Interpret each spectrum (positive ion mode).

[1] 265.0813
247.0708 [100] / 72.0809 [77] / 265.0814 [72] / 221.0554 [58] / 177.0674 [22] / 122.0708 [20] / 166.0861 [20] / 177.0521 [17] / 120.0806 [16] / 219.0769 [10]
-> Tentative composition C12H13N2O5+. Elutes at 2.0 min.
Peak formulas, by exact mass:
- m/z 120.0806 C8H10N+
- m/z 166.0861 C9H12NO2+
- m/z 219.0769 C11H11N2O3+
- m/z 221.0554 C10H9N2O4+
- m/z 247.0708 C12H11N2O4+
- m/z 265.0814 C12H13N2O5+ (precursor)

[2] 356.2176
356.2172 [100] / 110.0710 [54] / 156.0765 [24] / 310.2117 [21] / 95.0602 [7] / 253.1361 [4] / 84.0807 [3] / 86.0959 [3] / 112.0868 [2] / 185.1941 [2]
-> Likely formula C17H29N3O5 ([M+H]+, ion C17H30N3O5+). Class: Carboxylic acids and derivatives. Elutes at 2.0 min.
Peak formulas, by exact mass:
- m/z 84.0807 C5H10N+
- m/z 86.0959 C5H12N+
- m/z 95.0602 C5H7N2+
- m/z 110.0710 C5H8N3+
- m/z 112.0868 C5H10N3+
- m/z 156.0765 C6H10N3O2+
- m/z 310.2117 C16H28N3O3+
- m/z 356.2172 C17H30N3O5+ (precursor)

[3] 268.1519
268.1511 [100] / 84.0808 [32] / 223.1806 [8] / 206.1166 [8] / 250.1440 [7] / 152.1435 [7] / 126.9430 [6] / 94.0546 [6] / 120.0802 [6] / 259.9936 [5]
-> Ion formula C12H23NNaO4+; adduct and structure open. Another ion of the same compound would help confirm this. Elutes at 2.0 min.
Peak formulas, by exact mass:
- m/z 84.0808 C5H10N+
- m/z 120.0802 C8H10N+
- m/z 152.1435 C10H18N+
- m/z 268.1511 C12H23NNaO4+ (precursor)

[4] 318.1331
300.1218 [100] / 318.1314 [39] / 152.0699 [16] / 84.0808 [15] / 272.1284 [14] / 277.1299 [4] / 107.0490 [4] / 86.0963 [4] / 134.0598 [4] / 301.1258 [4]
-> Likely formula C17H19NO5 ([M+H]+, ion C17H20NO5+). Elutes at 2.2 min.
Peak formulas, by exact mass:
- m/z 84.0808 C5H10N+
- m/z 86.0963 C5H12N+
- m/z 107.0490 C7H7O+
- m/z 134.0598 C8H8NO+
- m/z 152.0699 C8H10NO2+
- m/z 272.1284 C16H18NO3+
- m/z 300.1218 C17H18NO4+
- m/z 318.1314 C17H20NO5+ (precursor)

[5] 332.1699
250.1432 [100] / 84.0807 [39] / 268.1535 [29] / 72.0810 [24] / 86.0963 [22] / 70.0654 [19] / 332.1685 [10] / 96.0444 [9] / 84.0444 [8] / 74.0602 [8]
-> Ion formula C15H26NO7+; adduct and structure open. Elutes at 2.4 min.
Peak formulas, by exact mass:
- m/z 70.0654 C4H8N+
- m/z 72.0810 C4H10N+
- m/z 74.0602 C3H8NO+
- m/z 84.0444 C4H6NO+
- m/z 84.0807 C5H10N+
- m/z 86.0963 C5H12N+
- m/z 96.0444 C5H6NO+
- m/z 250.1432 C14H20NO3+
- m/z 268.1535 C14H22NO4+
- m/z 332.1685 C15H26NO7+ (precursor)

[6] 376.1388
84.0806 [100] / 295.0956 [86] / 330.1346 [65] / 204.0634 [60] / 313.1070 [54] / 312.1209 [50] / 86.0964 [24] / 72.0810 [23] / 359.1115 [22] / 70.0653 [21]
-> Ion formula C19H22NO7+; adduct and structure open. Elutes at 2.4 min.
Peak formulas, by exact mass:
- m/z 70.0653 C4H8N+
- m/z 72.0810 C4H10N+
- m/z 84.0806 C5H10N+
- m/z 86.0964 C5H12N+
- m/z 295.0956 C18H15O4+
- m/z 312.1209 C15H20O7+•
- m/z 313.1070 C18H17O5+
- m/z 330.1346 C18H20NO5+
- m/z 359.1115 C19H19O7+

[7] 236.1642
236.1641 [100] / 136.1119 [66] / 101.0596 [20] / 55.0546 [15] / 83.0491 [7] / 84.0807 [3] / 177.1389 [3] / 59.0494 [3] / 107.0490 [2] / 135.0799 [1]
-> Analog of 4-aminovaleric acid betaine (CC(CCC(=O)[O-])[N+](C)(C)C); mass difference +76.0313, +C6H4. 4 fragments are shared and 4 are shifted. That gives C14H21NO2 ([M+H]+). Treat the relationship as a lead only. Elutes at 2.5 min.
Peak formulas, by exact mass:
- m/z 55.0546 C4H7+
- m/z 59.0494 C3H7O+
- m/z 83.0491 C5H7O+
- m/z 101.0596 C5H9O2+
- m/z 135.0799 C9H11O+
- m/z 136.1119 C9H14N+
- m/z 236.1641 C14H22NO2+ (precursor)

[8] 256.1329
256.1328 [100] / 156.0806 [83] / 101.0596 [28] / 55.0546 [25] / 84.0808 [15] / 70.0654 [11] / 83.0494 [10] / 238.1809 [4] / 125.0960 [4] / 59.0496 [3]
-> Likely formula C16H18NO2 ([M]+, ion C16H18NO2+). Class: Pyridines and derivatives. Elutes at 2.5 min.
Peak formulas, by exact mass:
- m/z 55.0546 C4H7+
- m/z 59.0496 C3H7O+
- m/z 70.0654 C4H8N+
- m/z 83.0494 C5H7O+
- m/z 84.0808 C5H10N+
- m/z 101.0596 C5H9O2+
- m/z 125.0960 C8H13O+
- m/z 156.0806 C11H10N+
- m/z 256.1328 C16H18NO2+ (precursor)
Ranked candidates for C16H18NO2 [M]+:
- O=C(O)CCCC[n+]1ccc(-c2ccccc2)cc1 (in silico) (0.18)
- O=C(O)CCCC[n+]1cccc(-c2ccccc2)c1 (in silico) (0.03)
- other (0.79)

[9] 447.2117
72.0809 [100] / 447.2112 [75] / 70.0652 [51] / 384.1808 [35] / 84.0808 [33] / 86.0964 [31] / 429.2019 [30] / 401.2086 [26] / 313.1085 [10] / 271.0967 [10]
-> Level 4: C23H30N2O7 | [M+H]+. Elutes at 2.6 min.
Peak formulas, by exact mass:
- m/z 70.0652 C4H8N+
- m/z 72.0809 C4H10N+
- m/z 84.0808 C5H10N+
- m/z 86.0964 C5H12N+
- m/z 271.0967 C16H15O4+
- m/z 313.1085 C21H15NO2+•
- m/z 384.1808 C22H26NO5+
- m/z 429.2019 C23H29N2O6+
- m/z 447.2112 C23H31N2O7+ (precursor)

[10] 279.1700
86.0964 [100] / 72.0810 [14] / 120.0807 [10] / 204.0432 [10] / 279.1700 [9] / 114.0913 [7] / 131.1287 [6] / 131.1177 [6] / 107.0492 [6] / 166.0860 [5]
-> Likely formula C15H22N2O3 ([M+H]+, ion C15H23N2O3+). Class: Carboxylic acids and derivatives. Elutes at 2.6 min.
Peak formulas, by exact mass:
- m/z 72.0810 C4H10N+
- m/z 86.0964 C5H12N+
- m/z 107.0492 C7H7O+
- m/z 114.0913 C6H12NO+
- m/z 120.0807 C8H10N+
- m/z 131.1177 C6H15N2O+
- m/z 166.0860 C9H12NO2+
- m/z 279.1700 C15H23N2O3+ (precursor)
Ranked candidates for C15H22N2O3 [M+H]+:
- H-Ile-Phe, CCC(C)C(N)C(=O)NC(Cc1ccccc1)C(=O)O (0.16)
- H-Leu-Phe-OH, CC(C)CC(N)C(=O)NC(Cc1ccccc1)C(=O)O (0.12)
- other (0.72)

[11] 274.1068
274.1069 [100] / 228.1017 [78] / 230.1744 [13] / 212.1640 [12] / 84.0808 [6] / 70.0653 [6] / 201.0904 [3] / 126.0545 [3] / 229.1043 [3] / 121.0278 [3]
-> Ion formula C15H16NO4+; adduct and structure open. Elutes at 2.6 min.
Peak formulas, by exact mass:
- m/z 70.0653 C4H8N+
- m/z 84.0808 C5H10N+
- m/z 126.0545 C6H8NO2+
- m/z 201.0904 C13H13O2+
- m/z 228.1017 C14H14NO2+
- m/z 274.1069 C15H16NO4+ (precursor)
Ranked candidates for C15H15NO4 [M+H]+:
- 2-[(1,4-dioxonaphthalen-2-yl)amino]-3-methylbutanoic acid, CC(C)C(NC1=CC(=O)c2ccccc2C1=O)C(=O)O (0.08)
- Cc1cc(O)cc(=O)n1C(Cc1ccccc1)C(=O)O (0.04)
- other (0.88)

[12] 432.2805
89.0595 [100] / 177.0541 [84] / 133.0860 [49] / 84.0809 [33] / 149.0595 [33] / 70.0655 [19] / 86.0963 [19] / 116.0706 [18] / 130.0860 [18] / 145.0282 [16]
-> Ion formula C18H42NO10+; adduct and structure open. Class: Organooxygen compounds. Elutes at 2.6 min.
Peak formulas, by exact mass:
- m/z 89.0595 C4H9O2+
- m/z 133.0860 C6H13O3+
- m/z 145.0282 C9H5O2+
- m/z 149.0595 C9H9O2+
- m/z 177.0541 C10H9O3+

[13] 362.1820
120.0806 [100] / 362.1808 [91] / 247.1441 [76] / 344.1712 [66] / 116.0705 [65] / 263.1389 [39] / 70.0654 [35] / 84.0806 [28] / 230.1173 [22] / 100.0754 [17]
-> Formula C17H23N5O4 ([M+H]+), rings plus double bonds: 9. No structure assigned. Elutes at 2.7 min.
Peak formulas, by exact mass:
- m/z 70.0654 C4H8N+
- m/z 84.0806 C5H10N+
- m/z 100.0754 C5H10NO+
- m/z 116.0705 C5H10NO2+
- m/z 120.0806 C8H10N+
- m/z 230.1173 C14H16NO2+
- m/z 247.1441 C14H19N2O2+
- m/z 263.1389 C14H19N2O3+
- m/z 344.1712 C17H22N5O3+
- m/z 362.1808 C17H24N5O4+ (precursor)

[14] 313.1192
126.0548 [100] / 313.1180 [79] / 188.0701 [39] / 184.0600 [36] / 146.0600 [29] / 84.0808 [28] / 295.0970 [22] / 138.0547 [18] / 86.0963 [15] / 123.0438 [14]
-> Likely formula C17H16N2O4 ([M+H]+, ion C17H17N2O4+). Elutes at 2.8 min.
Peak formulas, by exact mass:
- m/z 84.0808 C5H10N+
- m/z 123.0438 C7H7O2+
- m/z 126.0548 C6H8NO2+
- m/z 138.0547 C7H8NO2+
- m/z 146.0600 C9H8NO+
- m/z 184.0600 C8H10NO4+
- m/z 188.0701 C11H10NO2+
- m/z 313.1180 C17H17N2O4+ (precursor)
Ranked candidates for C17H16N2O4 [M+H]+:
- Calipyridone C, Cc1cc(O)cc(=O)n1C(Cc1c[nH]c2ccccc12)C(=O)O (0.50)
- 2-(2,6-dihydroxyanilino)-3-(1H-indol-3-yl)propanoic acid, O=C(O)C(Cc1c[nH]c2ccccc12)Nc1c(O)cccc1O (0.03)
- other (0.47)

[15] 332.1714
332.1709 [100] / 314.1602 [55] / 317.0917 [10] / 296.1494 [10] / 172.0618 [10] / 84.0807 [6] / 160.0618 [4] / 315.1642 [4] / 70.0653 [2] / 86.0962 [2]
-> Ion C16H22N5O3+; neutral C16H21N5O3, RDBE 9; structure open. Elutes at 2.9 min.
Peak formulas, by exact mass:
- m/z 84.0807 C5H10N+
- m/z 160.0618 C7H6N5+
- m/z 172.0618 C8H6N5+
- m/z 296.1494 C16H18N5O+
- m/z 314.1602 C16H20N5O2+
- m/z 332.1709 C16H22N5O3+ (precursor)

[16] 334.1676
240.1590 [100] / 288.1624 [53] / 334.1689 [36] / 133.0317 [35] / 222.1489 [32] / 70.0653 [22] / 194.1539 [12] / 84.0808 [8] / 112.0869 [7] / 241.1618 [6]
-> Likely formula C15H27NO5S ([M+H]+, ion C15H28NO5S+). Class: Carboxylic acids and derivatives. Elutes at 2.9 min.
Peak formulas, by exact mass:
- m/z 70.0653 C4H8N+
- m/z 84.0808 C5H10N+
- m/z 133.0317 C5H9O2S+
- m/z 194.1539 C12H20NO+
- m/z 222.1489 C13H20NO2+
- m/z 240.1590 C13H22NO3+
- m/z 288.1624 C14H26NO3S+
- m/z 334.1689 C15H28NO5S+ (precursor)
Ranked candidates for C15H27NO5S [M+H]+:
- CSCCC(NC(=O)CCCCCCCCC(=O)O)C(=O)O (in silico) (0.20)
- other (0.80)

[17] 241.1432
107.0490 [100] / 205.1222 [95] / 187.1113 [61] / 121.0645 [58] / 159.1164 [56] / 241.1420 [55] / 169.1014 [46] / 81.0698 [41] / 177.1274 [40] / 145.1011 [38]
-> C13H21O4+ fits the precursor and fragments; [M+H]+ of C13H20O4. Structure not assigned. Elutes at 3.0 min.
Peak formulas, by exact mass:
- m/z 81.0698 C6H9+
- m/z 107.0490 C7H7O+
- m/z 121.0645 C8H9O+
- m/z 145.1011 C11H13+
- m/z 159.1164 C12H15+
- m/z 169.1014 C13H13+
- m/z 177.1274 C12H17O+
- m/z 187.1113 C13H15O+
- m/z 205.1222 C13H17O2+
- m/z 241.1420 C13H21O4+ (precursor)

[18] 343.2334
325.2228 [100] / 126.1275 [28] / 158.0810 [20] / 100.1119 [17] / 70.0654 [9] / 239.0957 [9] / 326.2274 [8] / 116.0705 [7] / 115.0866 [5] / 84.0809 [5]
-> Best formula C16H30N4O4 as [M+H]+; not identified further. Elutes at 3.1 min.
Peak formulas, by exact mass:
- m/z 70.0654 C4H8N+
- m/z 84.0809 C5H10N+
- m/z 100.1119 C6H14N+
- m/z 115.0866 C5H11N2O+
- m/z 116.0705 C5H10NO2+
- m/z 126.1275 C8H16N+
- m/z 158.0810 C7H12NO3+
- m/z 325.2228 C16H29N4O3+

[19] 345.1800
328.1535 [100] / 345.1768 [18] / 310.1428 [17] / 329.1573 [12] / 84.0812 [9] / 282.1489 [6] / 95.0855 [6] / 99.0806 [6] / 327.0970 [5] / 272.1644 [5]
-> Ion formula C19H25N2O4+; adduct and structure open. Elutes at 3.3 min.
Peak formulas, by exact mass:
- m/z 84.0812 C5H10N+
- m/z 95.0855 C7H11+
- m/z 99.0806 C6H11O+
- m/z 272.1644 C17H22NO2+
- m/z 282.1489 C18H20NO2+
- m/z 310.1428 C19H20NO3+
- m/z 328.1535 C19H22NO4+
- m/z 345.1768 C19H25N2O4+ (precursor)
Ranked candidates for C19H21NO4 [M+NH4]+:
- Naloxone, C=CCN1CCC23c4c5ccc(O)c4OC2C(=O)CCC3(O)C1C5 (0.06)
- 6-(1-acetylindol-3-yl)-3,3,5,5-tetramethyloxane-2,4-dione, CC(=O)n1cc(C2OC(=O)C(C)(C)C(=O)C2(C)C)c2ccccc21 (0.04)
- other (0.90)

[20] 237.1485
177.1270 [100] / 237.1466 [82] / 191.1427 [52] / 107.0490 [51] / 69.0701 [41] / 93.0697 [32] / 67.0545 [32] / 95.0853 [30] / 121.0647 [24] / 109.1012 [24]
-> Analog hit: 3a-hydroxy-3,5a,9-trimethyl-2H,3H,3aH,4H,5H,5aH,6H,7H,8H,9bH-naphtho[1,2-b]furan-2-one | CC1=C2C3OC(=O)C(C)C3(O)CCC2(C)CCC1 | [M+H]+ | delta -14.0157 | -CH2. 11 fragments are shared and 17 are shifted. So [M+H]+ of C14H20O3. Treat the relationship as a lead only. Elutes at 3.5 min.
Peak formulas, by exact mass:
- m/z 67.0545 C5H7+
- m/z 93.0697 C7H9+
- m/z 95.0853 C7H11+
- m/z 107.0490 C7H7O+
- m/z 109.1012 C8H13+
- m/z 121.0647 C8H9O+
- m/z 177.1270 C12H17O+
- m/z 191.1427 C13H19O+
- m/z 237.1466 C14H21O3+ (precursor)

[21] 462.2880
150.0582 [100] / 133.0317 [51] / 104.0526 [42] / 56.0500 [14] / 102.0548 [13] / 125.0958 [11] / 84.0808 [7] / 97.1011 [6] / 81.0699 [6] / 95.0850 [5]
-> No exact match. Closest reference: 3-hydroxyhexadecanoyl methionine, CCCCCCCCCCCCCC(O)CC(=O)NC(CCSC)C(=O)O ([M+H]+ 404.2829), shifted by +58.0055 (+C2H2O2). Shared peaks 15, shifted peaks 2. Ion C23H44NO6S+, neutral C23H43NO6S. The scaffold is a hypothesis. Elutes at 3.5 min.
Peak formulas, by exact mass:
- m/z 56.0500 C3H6N+
- m/z 81.0699 C6H9+
- m/z 95.0850 C7H11+
- m/z 97.1011 C7H13+
- m/z 102.0548 C4H8NO2+
- m/z 104.0526 C4H10NS+
- m/z 125.0958 C8H13O+
- m/z 133.0317 C5H9O2S+
- m/z 150.0582 C5H12NO2S+

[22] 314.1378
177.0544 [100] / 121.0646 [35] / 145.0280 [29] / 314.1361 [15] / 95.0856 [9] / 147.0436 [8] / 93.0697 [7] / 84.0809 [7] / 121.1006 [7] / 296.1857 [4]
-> C18H19NO4, [M+H]+: feruloyltyramine or an isomer (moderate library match). COc1cc(C=CC(=O)NCCc2ccc(O)cc2)ccc1O. Elutes at 3.7 min.
Peak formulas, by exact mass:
- m/z 93.0697 C7H9+
- m/z 121.0646 C8H9O+
- m/z 145.0280 C9H5O2+
- m/z 147.0436 C9H7O2+
- m/z 177.0544 C10H9O3+
- m/z 314.1361 C18H20NO4+ (precursor)

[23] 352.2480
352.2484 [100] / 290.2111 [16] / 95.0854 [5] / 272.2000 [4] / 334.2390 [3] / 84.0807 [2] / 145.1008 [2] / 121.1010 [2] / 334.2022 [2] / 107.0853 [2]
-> Ion formula C20H34NO4+; adduct and structure open. Elutes at 3.7 min.
Peak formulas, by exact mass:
- m/z 84.0807 C5H10N+
- m/z 95.0854 C7H11+
- m/z 107.0853 C8H11+
- m/z 121.1010 C9H13+
- m/z 145.1008 C11H13+
- m/z 272.2000 C18H26NO+
- m/z 290.2111 C18H28NO2+
- m/z 352.2484 C20H34NO4+ (precursor)

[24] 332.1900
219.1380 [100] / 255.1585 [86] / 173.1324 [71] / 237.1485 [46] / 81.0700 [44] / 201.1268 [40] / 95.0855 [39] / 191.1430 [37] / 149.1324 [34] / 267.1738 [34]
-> Ion formula C16H30NO4S+; adduct and structure open. Elutes at 3.8 min.
Peak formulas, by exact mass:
- m/z 81.0700 C6H9+
- m/z 95.0855 C7H11+
- m/z 149.1324 C11H17+
- m/z 173.1324 C13H17+
- m/z 191.1430 C13H19O+
- m/z 201.1268 C14H17O+
- m/z 219.1380 C14H19O2+
- m/z 237.1485 C14H21O3+
- m/z 255.1585 C14H23O4+

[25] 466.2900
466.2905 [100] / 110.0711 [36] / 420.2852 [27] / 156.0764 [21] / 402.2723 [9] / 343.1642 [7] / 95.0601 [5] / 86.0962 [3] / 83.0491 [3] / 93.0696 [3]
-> Tentative composition C24H40N3O6+. Elutes at 3.9 min.
Peak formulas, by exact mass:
- m/z 83.0491 C5H7O+
- m/z 86.0962 C5H12N+
- m/z 93.0696 C7H9+
- m/z 95.0601 C5H7N2+
- m/z 110.0711 C5H8N3+
- m/z 156.0764 C6H10N3O2+
- m/z 420.2852 C23H38N3O4+
- m/z 466.2905 C24H40N3O6+ (precursor)

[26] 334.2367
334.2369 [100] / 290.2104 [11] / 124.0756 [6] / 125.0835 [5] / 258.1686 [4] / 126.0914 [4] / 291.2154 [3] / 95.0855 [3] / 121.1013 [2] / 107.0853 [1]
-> Ion formula C20H32NO3+; adduct and structure open. Elutes at 3.9 min.
Peak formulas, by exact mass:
- m/z 95.0855 C7H11+
- m/z 107.0853 C8H11+
- m/z 121.1013 C9H13+
- m/z 124.0756 C7H10NO+
- m/z 126.0914 C7H12NO+
- m/z 290.2104 C18H28NO2+
- m/z 334.2369 C20H32NO3+ (precursor)

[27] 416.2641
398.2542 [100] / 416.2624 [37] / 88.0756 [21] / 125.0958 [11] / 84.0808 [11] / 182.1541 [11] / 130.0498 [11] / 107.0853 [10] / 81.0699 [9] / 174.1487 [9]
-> Tentative composition C21H38NO7+. Elutes at 3.9 min.
Peak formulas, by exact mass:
- m/z 81.0699 C6H9+
- m/z 84.0808 C5H10N+
- m/z 88.0756 C4H10NO+
- m/z 107.0853 C8H11+
- m/z 125.0958 C8H13O+
- m/z 130.0498 C5H8NO3+
- m/z 174.1487 C9H20NO2+
- m/z 182.1541 C11H20NO+
- m/z 398.2542 C21H36NO6+
- m/z 416.2624 C21H38NO7+ (precursor)

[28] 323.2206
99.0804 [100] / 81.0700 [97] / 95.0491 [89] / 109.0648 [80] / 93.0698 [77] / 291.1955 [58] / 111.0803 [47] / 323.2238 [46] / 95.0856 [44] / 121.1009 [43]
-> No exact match. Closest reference: FA 18:3;O2 ([M+H-H2O]+ 293.2111), shifted by +30.0106 (+CH2O). 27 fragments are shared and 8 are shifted. That gives C19H31O4+. The scaffold is a hypothesis. Elutes at 4.1 min.
Peak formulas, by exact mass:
- m/z 81.0700 C6H9+
- m/z 93.0698 C7H9+
- m/z 95.0491 C6H7O+
- m/z 95.0856 C7H11+
- m/z 99.0804 C6H11O+
- m/z 109.0648 C7H9O+
- m/z 111.0803 C7H11O+
- m/z 121.1009 C9H13+
- m/z 323.2238 C19H31O4+ (precursor)

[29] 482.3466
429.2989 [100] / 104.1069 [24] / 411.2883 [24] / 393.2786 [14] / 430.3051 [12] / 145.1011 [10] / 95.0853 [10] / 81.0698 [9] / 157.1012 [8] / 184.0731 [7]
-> Ion formula C27H48NO6+; adduct and structure open. Class: Steroids and steroid derivatives. Elutes at 4.3 min.
Peak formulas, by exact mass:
- m/z 81.0698 C6H9+
- m/z 95.0853 C7H11+
- m/z 145.1011 C11H13+
- m/z 157.1012 C12H13+
- m/z 393.2786 C27H37O2+
- m/z 411.2883 C27H39O3+
- m/z 429.2989 C27H41O4+

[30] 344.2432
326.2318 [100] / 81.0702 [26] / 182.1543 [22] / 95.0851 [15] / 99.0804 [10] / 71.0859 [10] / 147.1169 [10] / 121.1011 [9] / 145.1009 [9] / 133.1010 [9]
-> Likely formula C18H33NO5 ([M+H]+, ion C18H34NO5+). Elutes at 4.4 min.
Peak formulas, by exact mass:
- m/z 71.0859 C5H11+
- m/z 81.0702 C6H9+
- m/z 95.0851 C7H11+
- m/z 99.0804 C6H11O+
- m/z 121.1011 C9H13+
- m/z 133.1010 C10H13+
- m/z 145.1009 C11H13+
- m/z 147.1169 C11H15+
- m/z 182.1543 C11H20NO+
- m/z 326.2318 C18H32NO4+

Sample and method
Organism or sample type: Mus musculus
MS platform: Q Exactive
Time: pre sleep deprivation
Material: stool
Method: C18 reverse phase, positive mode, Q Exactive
Latitude and longitude as deposited: 42.06 N, 87.67 W
Treatment: MV
Extract: methanol-water (1:1)
Strain: C57BL/6N
Sleep: sleep deprivation
Dataset: ONR Primary - Stool
Keywords: sleep, GNPS, ONR, Stool, Metabolomics
Repository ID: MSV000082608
